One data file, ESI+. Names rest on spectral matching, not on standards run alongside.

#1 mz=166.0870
(91.054 : 3) C7H7+ (C2H5NO2 lost)
(93.071 : 3) C7H9+ (C2H3NO2 lost)
(102.049 : 3)
(103.055 : 32) C8H7+ (CH5NO2 lost)
(104.059 : 5)
(107.051 : 3)
(119.076 : 2)
(120.082 : 100) C8H10N+ (CH2O2 lost)
(121.085 : 15)
(131.050 : 4) C9H7O+ (H2O + NH3 lost)
(151.077 : 2)
C9H11NO2, seen as [M+H]+. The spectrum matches Phenylalanine, C(c1ccccc1)C(N)C(=O)O (MSI level 2). No standard was run, so an isomer is possible. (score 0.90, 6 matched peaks). tR 0.5 min.

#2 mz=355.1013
(110.062 : 4)
(117.033 : 5) C8H5O+
(135.045 : 9) C8H7O2+
(136.075 : 6)
(139.041 : 3)
(145.031 : 13)
(163.039 : 100) C9H7O3+ (C7H12O6 lost)
(164.043 : 11)
(164.071 : 14)
(165.075 : 4)
(182.082 : 4)
Neutral formula C16H18O9 ([M+H]+); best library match Chlorogenic Acid, SMILES O=C(C=Cc1ccc(O)c(O)c1)OC1CC(O)(C(=O)O)CC(O)C1O. The isomer Cryptochlorogenic acid (O=C(C=Cc1ccc(O)c(O)c1)OC1C(O)CC(O)(C(=O)O)CC1O) fits about as well. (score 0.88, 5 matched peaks). tR 0.6 min.

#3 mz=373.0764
(117.030 : 4)
(135.043 : 13) C8H7O2+
(145.028 : 10) C9H5O2+
(163.039 : 100) C9H7O3+
(164.044 : 6)
C15H17O11+; most likely C15H16O11 as [M+H]+. No structure assigned. tR 0.7 min.
Possible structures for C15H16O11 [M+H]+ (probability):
  48% 2-O-caffeoylglucaric acid, O=C(C=Cc1ccc(O)c(O)c1)OC(C(=O)O)C(O)C(O)C(O)C(=O)O
  8% 2-caffeoylaltraric acid, O=C(O)C(O)C(O)C(O)C(O)(C(=O)O)C(=O)C=Cc1ccc(O)c(O)c1
  4% O=C(C=Cc1ccc(O)c(O)c1)OC(=O)C(O)C(O)C(O)C(O)C(=O)O
  40% other

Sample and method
Source: Solanum lycopersicum
Instrument: maXis
Run details: material: petiole; method: maXis QTOF, C18, positive mode
Dataset: 3D Nightshade MaXis
Keywords: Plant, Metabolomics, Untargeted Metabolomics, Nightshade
